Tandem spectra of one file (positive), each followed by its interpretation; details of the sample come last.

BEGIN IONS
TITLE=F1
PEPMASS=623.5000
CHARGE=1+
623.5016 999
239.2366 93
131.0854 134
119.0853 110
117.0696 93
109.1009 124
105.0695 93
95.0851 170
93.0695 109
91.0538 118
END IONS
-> Peaks explained: 131.0854 C10H11+, 95.0851 C7H11+. Likely formula C41H68O5 ([M+H-H2O]+, ion C41H67O4+). Estimated probability 0.96. RT = 857 s

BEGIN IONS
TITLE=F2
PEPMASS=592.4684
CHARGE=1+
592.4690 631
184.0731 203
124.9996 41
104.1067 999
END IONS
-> [M+H]+ of LPC O-24:1, C32H66NO6P. Estimated probability 0.94. RT = 861 s

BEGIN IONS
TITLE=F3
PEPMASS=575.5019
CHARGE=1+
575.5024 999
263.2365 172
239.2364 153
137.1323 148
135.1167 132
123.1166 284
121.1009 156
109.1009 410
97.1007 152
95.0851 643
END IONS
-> Assigned ions: 263.2365 C18H31O+, 239.2364 C16H31O+, 123.1166 C9H15+, 121.1009 C9H13+, 109.1009 C8H13+, 95.0851 C7H11+. Ion formula C37H67O4+; adduct and structure open. Likely class: Glycerolipids. Estimated probability 0.99. RT = 889 s

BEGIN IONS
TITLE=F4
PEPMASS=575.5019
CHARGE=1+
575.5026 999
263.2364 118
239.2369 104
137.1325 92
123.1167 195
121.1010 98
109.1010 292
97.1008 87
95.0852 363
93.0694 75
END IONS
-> Main product ions: 123.1167 C9H15+, 109.1010 C8H13+, 95.0852 C7H11+. Ion formula C37H67O4+; adduct and structure open. Likely class: Glycerolipids. Estimated probability 0.99. RT = 909 s

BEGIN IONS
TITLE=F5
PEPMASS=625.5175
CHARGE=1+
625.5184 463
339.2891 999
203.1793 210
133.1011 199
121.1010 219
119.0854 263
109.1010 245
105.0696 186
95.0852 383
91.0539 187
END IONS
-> Fragment formulas: 339.2891 C21H39O3+, 119.0854 C9H11+, 95.0852 C7H11+. Likely formula C41H70O5 ([M+H-H2O]+, ion C41H69O4+). Likely class: Glycerolipids. Estimated probability 0.98. RT = 917 s

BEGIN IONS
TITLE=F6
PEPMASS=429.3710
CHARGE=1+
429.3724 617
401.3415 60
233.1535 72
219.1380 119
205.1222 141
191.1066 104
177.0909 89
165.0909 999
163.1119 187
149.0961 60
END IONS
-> Assigned ions: 219.1380 C14H19O2+, 205.1222 C13H17O2+, 165.0909 C10H13O2+, 163.1119 C11H15O+. Ion formula C29H49O2+; adduct and structure open. Likely class: Prenol lipids. Estimated probability 0.98. RT = 930 s

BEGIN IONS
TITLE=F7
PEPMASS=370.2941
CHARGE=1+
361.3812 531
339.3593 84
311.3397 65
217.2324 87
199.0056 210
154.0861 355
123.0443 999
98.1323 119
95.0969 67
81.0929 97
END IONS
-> Ion formula C21H40NO4+; adduct and structure open. Estimated probability 0.93. RT = 980 s

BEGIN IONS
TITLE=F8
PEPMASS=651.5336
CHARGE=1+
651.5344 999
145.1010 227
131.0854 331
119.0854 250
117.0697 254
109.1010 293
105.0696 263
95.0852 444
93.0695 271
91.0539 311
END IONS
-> Likely formula C43H72O5 ([M+H-H2O]+, ion C43H71O4+). Likely class: Glycerolipids. Estimated probability 0.95. RT = 984 s

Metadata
Species: Homo sapiens
Instrument: LTQ Velos ETD
Study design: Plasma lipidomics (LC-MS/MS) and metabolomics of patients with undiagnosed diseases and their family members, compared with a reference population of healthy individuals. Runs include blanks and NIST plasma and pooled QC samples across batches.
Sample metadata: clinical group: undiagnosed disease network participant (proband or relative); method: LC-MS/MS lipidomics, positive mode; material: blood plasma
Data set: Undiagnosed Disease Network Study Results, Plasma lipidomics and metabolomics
